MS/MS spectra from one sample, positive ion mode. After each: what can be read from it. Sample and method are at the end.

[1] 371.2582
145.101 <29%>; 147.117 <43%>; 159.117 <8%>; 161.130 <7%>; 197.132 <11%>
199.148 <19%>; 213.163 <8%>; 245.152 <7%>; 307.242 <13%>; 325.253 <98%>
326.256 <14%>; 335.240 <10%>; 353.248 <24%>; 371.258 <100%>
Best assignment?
Composition C24H35O3+; not identified further. Class: Steroids and steroid derivatives. Possibly formed in the source. Confidence 1.00. RT 310 s.
Annotated peaks: m/z 145.101 C11H13+; m/z 147.117 C11H15+; m/z 159.117 C12H15+; m/z 197.132 C15H17+; m/z 199.148 C15H19+; m/z 213.163 C16H21+; m/z 245.152 C16H21O2+; m/z 307.242 C23H31+; m/z 325.253 C23H33O+; m/z 353.248 C24H33O2+; m/z 371.258 precursor

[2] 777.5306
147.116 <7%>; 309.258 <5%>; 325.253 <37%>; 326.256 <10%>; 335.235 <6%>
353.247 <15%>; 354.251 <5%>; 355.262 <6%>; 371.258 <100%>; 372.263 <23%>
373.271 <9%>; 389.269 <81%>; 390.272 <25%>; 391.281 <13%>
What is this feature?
Composition C48H73O8+; not identified further. Confidence 1.00. RT 310 s.
Annotated peaks: m/z 147.116 C11H15+; m/z 309.258 C23H33+; m/z 325.253 C23H33O+; m/z 335.235 C24H31O+; m/z 353.247 C24H33O2+; m/z 355.262 C24H35O2+; m/z 371.258 C24H35O3+; m/z 373.271 C24H37O3+; m/z 389.269 C24H37O4+; m/z 391.281 C24H39O4+

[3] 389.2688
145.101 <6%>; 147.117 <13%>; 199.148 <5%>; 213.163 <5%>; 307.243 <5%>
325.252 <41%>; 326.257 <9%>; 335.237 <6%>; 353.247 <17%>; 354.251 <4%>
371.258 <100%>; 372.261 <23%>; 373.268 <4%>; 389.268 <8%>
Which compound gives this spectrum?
Composition C24H37O4+; not identified further. Class: Steroids and steroid derivatives. Confidence 1.00. RT 311 s.
Annotated peaks: m/z 145.101 C11H13+; m/z 147.117 C11H15+; m/z 199.148 C15H19+; m/z 213.163 C16H21+; m/z 307.243 C23H31+; m/z 325.252 C23H33O+; m/z 335.237 C24H31O+; m/z 353.247 C24H33O2+; m/z 371.258 C24H35O3+; m/z 389.268 precursor

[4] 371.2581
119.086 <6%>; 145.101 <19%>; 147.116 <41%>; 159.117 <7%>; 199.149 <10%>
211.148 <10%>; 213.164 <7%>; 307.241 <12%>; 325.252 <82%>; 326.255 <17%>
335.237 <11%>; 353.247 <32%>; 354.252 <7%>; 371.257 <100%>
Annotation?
Composition C24H35O3+; not identified further. Possibly formed in the source. Confidence 1.00. RT 311 s.
Annotated peaks: m/z 119.086 C9H11+; m/z 145.101 C11H13+; m/z 147.116 C11H15+; m/z 159.117 C12H15+; m/z 199.149 C15H19+; m/z 211.148 C16H19+; m/z 213.164 C16H21+; m/z 307.241 C23H31+; m/z 325.252 C23H33O+; m/z 335.237 C24H31O+; m/z 353.247 C24H33O2+; m/z 371.257 precursor

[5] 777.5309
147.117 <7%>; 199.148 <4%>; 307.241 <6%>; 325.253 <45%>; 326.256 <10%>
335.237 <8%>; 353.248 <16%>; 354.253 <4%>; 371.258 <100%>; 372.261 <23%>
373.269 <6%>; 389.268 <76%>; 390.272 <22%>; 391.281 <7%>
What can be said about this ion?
Composition C48H73O8+; not identified further. Confidence 1.00. RT 311 s.
Annotated peaks: m/z 147.117 C11H15+; m/z 307.241 C23H31+; m/z 325.253 C23H33O+; m/z 335.237 C24H31O+; m/z 353.248 C24H33O2+; m/z 371.258 C24H35O3+; m/z 389.268 C24H37O4+

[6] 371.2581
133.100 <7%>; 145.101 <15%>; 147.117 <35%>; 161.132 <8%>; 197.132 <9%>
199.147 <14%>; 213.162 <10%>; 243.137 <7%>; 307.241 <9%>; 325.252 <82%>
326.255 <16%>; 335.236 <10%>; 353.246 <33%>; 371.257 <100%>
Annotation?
Composition C24H35O3+; not identified further. Confidence 1.00. RT 312 s.
Annotated peaks: m/z 133.100 C10H13+; m/z 145.101 C11H13+; m/z 147.117 C11H15+; m/z 161.132 C12H17+; m/z 197.132 C15H17+; m/z 199.147 C15H19+; m/z 213.162 C16H21+; m/z 243.137 C16H19O2+; m/z 307.241 C23H31+; m/z 325.252 C23H33O+; m/z 335.236 C24H31O+; m/z 353.246 C24H33O2+; m/z 371.257 precursor

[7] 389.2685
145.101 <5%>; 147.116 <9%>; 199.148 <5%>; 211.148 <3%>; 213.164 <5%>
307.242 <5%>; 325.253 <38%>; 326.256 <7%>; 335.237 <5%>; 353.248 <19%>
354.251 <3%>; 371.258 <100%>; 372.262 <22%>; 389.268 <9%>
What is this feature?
Composition C24H37O4+; not identified further. Confidence 1.00. RT 313 s.
Annotated peaks: m/z 145.101 C11H13+; m/z 147.116 C11H15+; m/z 199.148 C15H19+; m/z 213.164 C16H21+; m/z 307.242 C23H31+; m/z 325.253 C23H33O+; m/z 335.237 C24H31O+; m/z 353.248 C24H33O2+; m/z 371.258 C24H35O3+; m/z 389.268 precursor

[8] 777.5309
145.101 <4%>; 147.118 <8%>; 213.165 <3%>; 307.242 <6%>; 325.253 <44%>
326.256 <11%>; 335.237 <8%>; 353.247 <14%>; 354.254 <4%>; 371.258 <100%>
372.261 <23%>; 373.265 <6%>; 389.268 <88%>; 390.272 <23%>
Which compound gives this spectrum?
Composition C48H73O8+; not identified further. Class: Steroids and steroid derivatives. Confidence 1.00. RT 313 s.
Annotated peaks: m/z 307.242 C23H31+; m/z 325.253 C23H33O+; m/z 335.237 C24H31O+; m/z 353.247 C24H33O2+; m/z 371.258 C24H35O3+; m/z 389.268 C24H37O4+

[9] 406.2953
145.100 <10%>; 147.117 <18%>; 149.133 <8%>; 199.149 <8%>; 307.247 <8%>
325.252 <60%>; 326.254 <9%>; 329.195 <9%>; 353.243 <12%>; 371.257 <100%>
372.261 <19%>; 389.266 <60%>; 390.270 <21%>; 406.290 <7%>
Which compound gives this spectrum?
Ion C24H40NO4+, likely [M+NH4]+ of C24H36O4; structure open. Class: Steroids and steroid derivatives. Confidence 0.97. RT 313 s.
Annotated peaks: m/z 145.100 C11H13+; m/z 147.117 C11H15+; m/z 149.133 C11H17+; m/z 325.252 C23H33O+; m/z 371.257 C24H35O3+; m/z 389.266 C24H37O4+; m/z 406.290 precursor
Possible structures for C24H36O4 [M+NH4]+ (probability): 3,12-Diketocholanic acid, CC(CCC(=O)O)C1CCC2C3CCC4CC(=O)CCC4(C)C3CC(=O)C12C 0.40; 3,7-Diketocholanic acid, CC(CCC(=O)O)C1CCC2C3C(=O)CC4CC(=O)CCC4(C)C3CCC12C 0.03; other 0.57

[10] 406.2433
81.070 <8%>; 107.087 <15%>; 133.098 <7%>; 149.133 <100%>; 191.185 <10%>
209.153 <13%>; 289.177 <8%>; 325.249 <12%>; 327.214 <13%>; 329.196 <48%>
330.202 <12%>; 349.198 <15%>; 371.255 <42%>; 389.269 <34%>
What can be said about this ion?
Ion C19H36NO8+, likely [M+NH4]+ of C19H32O8; structure open. Class: Carboxylic acids and derivatives. Confidence 0.95. RT 316 s.
Annotated peaks: m/z 81.070 C6H9+; m/z 149.133 C11H17+; m/z 209.153 C13H21O2+; m/z 329.196 C17H29O6+

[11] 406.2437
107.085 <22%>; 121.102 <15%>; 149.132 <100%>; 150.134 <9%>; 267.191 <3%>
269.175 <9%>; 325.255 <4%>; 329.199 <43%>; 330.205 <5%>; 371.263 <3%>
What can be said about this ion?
Ion C19H36NO8+, likely [M+NH4]+ of C19H32O8; structure open. Class: Carboxylic acids and derivatives. Confidence 0.96. RT 317 s.
Annotated peaks: m/z 107.085 C8H11+; m/z 121.102 C9H13+; m/z 149.132 C11H17+; m/z 269.175 C15H25O4+

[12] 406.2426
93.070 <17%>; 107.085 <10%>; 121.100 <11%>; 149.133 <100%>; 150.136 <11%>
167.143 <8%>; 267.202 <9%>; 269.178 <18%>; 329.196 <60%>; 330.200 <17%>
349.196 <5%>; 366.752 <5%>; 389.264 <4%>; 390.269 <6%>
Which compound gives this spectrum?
Ion C19H36NO8+, likely [M+NH4]+ of C19H32O8; structure open. Class: Carboxylic acids and derivatives. Confidence 0.95. RT 319 s.
Annotated peaks: m/z 93.070 C7H9+; m/z 107.085 C8H11+; m/z 121.100 C9H13+; m/z 149.133 C11H17+; m/z 167.143 C11H19O+; m/z 269.178 C18H23NO+•; m/z 329.196 C17H29O6+

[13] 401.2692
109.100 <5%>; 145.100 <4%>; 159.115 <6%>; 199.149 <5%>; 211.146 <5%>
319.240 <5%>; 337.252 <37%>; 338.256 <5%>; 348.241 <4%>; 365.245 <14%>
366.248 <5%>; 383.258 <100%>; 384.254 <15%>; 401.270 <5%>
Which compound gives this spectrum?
Composition C25H37O4+; not identified further. Confidence 0.97. RT 322 s.
Annotated peaks: m/z 109.100 C8H13+; m/z 145.100 C11H13+; m/z 199.149 C15H19+; m/z 319.240 C24H31+; m/z 337.252 C24H33O+; m/z 365.245 C25H33O2+; m/z 383.258 C25H35O3+; m/z 401.270 precursor

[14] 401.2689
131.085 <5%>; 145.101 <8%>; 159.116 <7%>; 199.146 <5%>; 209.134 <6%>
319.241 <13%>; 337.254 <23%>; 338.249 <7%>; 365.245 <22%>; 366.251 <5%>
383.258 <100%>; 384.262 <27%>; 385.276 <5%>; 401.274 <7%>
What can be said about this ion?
Composition C25H37O4+; not identified further. Confidence 0.96. RT 323 s.
Annotated peaks: m/z 131.085 C10H11+; m/z 145.101 C11H13+; m/z 159.116 C12H15+; m/z 319.241 C24H31+; m/z 337.254 C24H33O+; m/z 365.245 C25H33O2+; m/z 383.258 C25H35O3+

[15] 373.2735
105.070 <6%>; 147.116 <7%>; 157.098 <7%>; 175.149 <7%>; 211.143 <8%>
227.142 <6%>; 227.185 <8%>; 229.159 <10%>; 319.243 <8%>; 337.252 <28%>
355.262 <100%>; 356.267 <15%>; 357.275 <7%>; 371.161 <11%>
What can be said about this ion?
Composition C24H37O3+; not identified further. Confidence 1.00. RT 328 s.
Annotated peaks: m/z 105.070 C8H9+; m/z 147.116 C11H15+; m/z 175.149 C13H19+; m/z 227.142 C16H19O+; m/z 229.159 C16H21O+; m/z 319.243 C24H31+; m/z 337.252 C24H33O+; m/z 355.262 C24H35O2+

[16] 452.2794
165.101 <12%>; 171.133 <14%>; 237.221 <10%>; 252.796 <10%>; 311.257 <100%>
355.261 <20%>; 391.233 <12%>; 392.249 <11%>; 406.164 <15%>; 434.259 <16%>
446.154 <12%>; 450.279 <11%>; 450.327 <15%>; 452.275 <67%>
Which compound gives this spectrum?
Level 3: LPE 16:1 | C21H42NO7P | [M+H]+. RT 330 s.
Annotated peaks: m/z 237.221 C16H29O+; m/z 311.257 C19H35O3+; m/z 355.261 C17H40O5P+; m/z 452.275 precursor

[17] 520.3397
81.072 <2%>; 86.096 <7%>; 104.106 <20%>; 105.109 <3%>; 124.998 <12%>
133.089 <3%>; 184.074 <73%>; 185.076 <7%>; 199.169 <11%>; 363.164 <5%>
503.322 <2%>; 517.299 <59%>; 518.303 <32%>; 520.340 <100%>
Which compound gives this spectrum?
[M+H]+ of LPC 18:2, C26H50NO7P (rule-based lipid annotation). Double-bond position and branching are not determined. RT 342 s.
Annotated peaks: m/z 86.096 C5H12N+; m/z 104.106 C5H14NO+; m/z 184.074 C5H15NO4P+; m/z 199.169 C12H23O2+; m/z 520.340 precursor

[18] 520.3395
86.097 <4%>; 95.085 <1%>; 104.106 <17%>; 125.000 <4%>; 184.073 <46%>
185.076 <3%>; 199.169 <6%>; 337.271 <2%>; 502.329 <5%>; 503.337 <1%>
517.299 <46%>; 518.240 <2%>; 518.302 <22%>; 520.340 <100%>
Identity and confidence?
[M+H]+ of LPC 18:2, C26H50NO7P (rule-based lipid annotation). RT 343 s.
Annotated peaks: m/z 104.106 C5H14NO+; m/z 125.000 C2H6O4P+; m/z 184.073 C5H15NO4P+; m/z 199.169 C12H23O2+; m/z 337.271 C21H37O3+; m/z 502.329 C26H49NO6P+; m/z 520.340 precursor

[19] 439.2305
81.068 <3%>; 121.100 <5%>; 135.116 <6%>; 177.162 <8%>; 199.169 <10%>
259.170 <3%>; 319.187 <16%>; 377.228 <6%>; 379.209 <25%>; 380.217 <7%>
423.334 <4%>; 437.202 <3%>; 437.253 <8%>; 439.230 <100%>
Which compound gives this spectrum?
Ion C21H36NaO8+, likely [M+Na]+ of C21H36O8; structure open. Class: Carboxylic acids and derivatives. Confidence 0.94. RT 345 s.
Annotated peaks: m/z 121.100 C9H13+; m/z 135.116 C10H15+; m/z 199.169 C12H23O2+; m/z 319.187 C17H28NaO4+; m/z 377.228 C20H34NaO5+; m/z 379.209 C19H32NaO6+; m/z 439.230 precursor

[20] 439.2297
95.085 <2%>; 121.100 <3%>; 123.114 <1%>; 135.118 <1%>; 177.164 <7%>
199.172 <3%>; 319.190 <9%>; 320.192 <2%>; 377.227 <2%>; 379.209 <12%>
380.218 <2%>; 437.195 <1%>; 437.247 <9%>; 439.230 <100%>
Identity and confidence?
Ion C21H36NaO8+, likely [M+Na]+ of C21H36O8; structure open. Class: Carboxylic acids and derivatives. Confidence 0.95. RT 347 s.
Annotated peaks: m/z 95.085 C7H11+; m/z 121.100 C9H13+; m/z 177.164 C13H21+; m/z 319.190 C19H27O4+; m/z 379.209 C19H32NaO6+; m/z 439.230 precursor

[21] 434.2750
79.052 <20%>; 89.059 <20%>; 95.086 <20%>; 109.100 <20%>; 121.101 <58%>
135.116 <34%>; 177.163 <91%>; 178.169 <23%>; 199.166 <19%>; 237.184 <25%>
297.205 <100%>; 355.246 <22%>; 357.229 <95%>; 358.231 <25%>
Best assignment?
Ion C21H40NO8+, likely [M+NH4]+ of C21H36O8; structure open. Confidence 0.95. RT 347 s.
Annotated peaks: m/z 89.059 C4H9O2+; m/z 95.086 C7H11+; m/z 109.100 C8H13+; m/z 121.101 C9H13+; m/z 135.116 C10H15+; m/z 177.163 C13H21+; m/z 237.184 C15H25O2+; m/z 297.205 C17H29O4+; m/z 355.246 C20H35O5+
Possible structures for C21H36O8 [M+NH4]+ (probability): [7-acetyloxy-4,4-bis(3-acetyloxypropyl)heptyl] acetate, CC(=O)OCCCC(CCCOC(C)=O)(CCCOC(C)=O)CCCOC(C)=O 0.07; [(2S,3S,4R)-2,3,4-triacetyloxytridecyl] acetate, CCCCCCCCCC(OC(C)=O)C(OC(C)=O)C(COC(C)=O)OC(C)=O 0.05; other 0.88

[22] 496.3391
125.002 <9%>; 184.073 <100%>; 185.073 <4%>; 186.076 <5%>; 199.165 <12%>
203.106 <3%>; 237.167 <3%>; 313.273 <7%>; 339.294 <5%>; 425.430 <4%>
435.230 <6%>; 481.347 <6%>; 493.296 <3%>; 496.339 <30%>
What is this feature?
Composition C24H51NO7P+; not identified further. Confidence 0.99. RT 347 s.
Annotated peaks: m/z 184.073 C5H15NO4P+; m/z 313.273 C19H37O3+; m/z 496.339 precursor

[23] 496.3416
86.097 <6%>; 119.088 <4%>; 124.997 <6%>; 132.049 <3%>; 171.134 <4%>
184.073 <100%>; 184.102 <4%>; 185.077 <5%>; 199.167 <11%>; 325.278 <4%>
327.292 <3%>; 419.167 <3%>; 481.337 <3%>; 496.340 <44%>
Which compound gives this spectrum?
Composition C24H51NO7P+; not identified further. Class: Glycerophospholipids. Confidence 0.94. RT 348 s.
Annotated peaks: m/z 86.097 C5H12N+; m/z 184.073 C5H15NO4P+; m/z 496.340 precursor

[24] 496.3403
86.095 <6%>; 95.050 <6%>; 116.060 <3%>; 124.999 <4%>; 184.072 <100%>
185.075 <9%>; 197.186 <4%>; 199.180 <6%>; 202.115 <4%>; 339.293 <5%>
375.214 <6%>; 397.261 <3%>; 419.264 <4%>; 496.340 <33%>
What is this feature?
Composition C24H51NO7P+; not identified further. Confidence 0.98. RT 349 s.
Annotated peaks: m/z 86.095 C5H12N+; m/z 124.999 C2H6O4P+; m/z 184.072 C5H15NO4P+; m/z 496.340 precursor

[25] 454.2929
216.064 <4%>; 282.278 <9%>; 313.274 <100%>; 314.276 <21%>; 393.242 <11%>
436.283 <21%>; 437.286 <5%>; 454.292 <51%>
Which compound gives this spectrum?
Fragments are those of a lysophosphatidylethanolamine. Mass fits LPE 16:0, C21H44NO7P, as [M+H]+. RT 350 s.
Annotated peaks: m/z 282.278 C18H36NO+; m/z 313.274 C19H37O3+; m/z 436.283 C21H43NO6P+; m/z 454.292 precursor

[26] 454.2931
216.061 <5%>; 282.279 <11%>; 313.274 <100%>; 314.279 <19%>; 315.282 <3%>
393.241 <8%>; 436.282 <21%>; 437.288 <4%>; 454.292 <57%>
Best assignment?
Lipid: LPE 16:0 (C21H44NO7P, [M+H]+). RT 351 s.
Annotated peaks: m/z 216.061 C5H15NO6P+; m/z 282.279 C18H36NO+; m/z 313.274 C19H37O3+; m/z 393.241 C19H38O6P+; m/z 436.282 C21H43NO6P+; m/z 454.292 precursor

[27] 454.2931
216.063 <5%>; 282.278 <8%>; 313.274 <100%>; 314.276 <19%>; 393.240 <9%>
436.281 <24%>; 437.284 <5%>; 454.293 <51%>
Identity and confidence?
Fragments are those of a lysophosphatidylethanolamine. Mass fits LPE 16:0, C21H44NO7P, as [M+H]+. Branching and the place of the chain on the backbone are not determined. RT 352 s.
Annotated peaks: m/z 216.063 C5H15NO6P+; m/z 282.278 C18H36NO+; m/z 313.274 C19H37O3+; m/z 393.240 C19H38O6P+; m/z 436.281 C21H43NO6P+; m/z 454.293 precursor

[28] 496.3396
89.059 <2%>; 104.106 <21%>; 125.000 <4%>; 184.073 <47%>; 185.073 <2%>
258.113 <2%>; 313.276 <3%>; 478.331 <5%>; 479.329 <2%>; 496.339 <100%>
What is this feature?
lysophosphatidylcholine; LPC 16:0; C24H50NO7P; [M+H]+. RT 353 s.
Annotated peaks: m/z 104.106 C5H14NO+; m/z 125.000 C2H6O4P+; m/z 184.073 C5H15NO4P+; m/z 478.331 C24H49NO6P+; m/z 496.339 precursor

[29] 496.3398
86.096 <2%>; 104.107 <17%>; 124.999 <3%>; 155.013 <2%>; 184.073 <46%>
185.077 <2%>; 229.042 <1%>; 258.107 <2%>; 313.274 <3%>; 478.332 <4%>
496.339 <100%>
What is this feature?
Level 3: LPC 16:0 | C24H50NO7P | [M+H]+. Branching and the place of the chain on the backbone are not determined. RT 354 s.
Annotated peaks: m/z 104.107 C5H14NO+; m/z 124.999 C2H6O4P+; m/z 184.073 C5H15NO4P+; m/z 313.274 C19H37O3+; m/z 496.339 precursor

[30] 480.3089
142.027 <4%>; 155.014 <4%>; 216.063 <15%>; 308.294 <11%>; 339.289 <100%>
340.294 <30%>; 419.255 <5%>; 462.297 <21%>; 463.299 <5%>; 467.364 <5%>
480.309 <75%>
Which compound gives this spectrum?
lysophosphatidylethanolamine; LPE 18:1; C23H46NO7P; [M+H]+. RT 358 s.
Annotated peaks: m/z 216.063 C5H15NO6P+; m/z 308.294 C20H38NO+; m/z 339.289 C21H39O3+; m/z 419.255 C21H40O6P+; m/z 462.297 C23H45NO6P+; m/z 480.309 precursor

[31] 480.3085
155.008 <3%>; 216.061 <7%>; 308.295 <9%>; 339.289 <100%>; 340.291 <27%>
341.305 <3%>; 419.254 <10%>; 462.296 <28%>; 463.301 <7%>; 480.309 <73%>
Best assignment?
Fragments are those of a lysophosphatidylethanolamine. Mass fits LPE 18:1, C23H46NO7P, as [M+H]+. RT 359 s.
Annotated peaks: m/z 308.295 C20H38NO+; m/z 339.289 C21H39O3+; m/z 419.254 C21H40O6P+; m/z 462.296 C23H45NO6P+; m/z 480.309 precursor

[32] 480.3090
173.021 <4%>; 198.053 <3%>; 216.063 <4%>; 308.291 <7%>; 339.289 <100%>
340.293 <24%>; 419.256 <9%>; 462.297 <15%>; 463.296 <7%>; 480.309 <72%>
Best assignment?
LPE 18:1, C23H46NO7P, [M+H]+; lysophosphatidylethanolamine by its class-specific fragments. RT 360 s.
Annotated peaks: m/z 216.063 C5H15NO6P+; m/z 339.289 C21H39O3+; m/z 419.256 C21H40O6P+; m/z 462.297 C23H45NO6P+; m/z 480.309 precursor

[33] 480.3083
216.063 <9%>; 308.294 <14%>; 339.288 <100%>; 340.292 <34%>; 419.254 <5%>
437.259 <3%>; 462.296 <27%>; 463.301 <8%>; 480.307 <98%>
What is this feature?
Level 3: LPE 18:1 | C23H46NO7P | [M+H]+. RT 361 s.
Annotated peaks: m/z 216.063 C5H15NO6P+; m/z 308.294 C20H38NO+; m/z 339.288 C21H39O3+; m/z 419.254 C21H40O6P+; m/z 462.296 C23H45NO6P+; m/z 480.307 precursor

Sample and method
Sample origin: Homo sapiens
Acquired on: maXis
Study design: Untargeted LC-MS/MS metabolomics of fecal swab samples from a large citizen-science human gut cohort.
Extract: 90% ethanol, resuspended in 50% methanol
Material: feces
Clinical group: healthy
Study: AmericanGut3K dataset
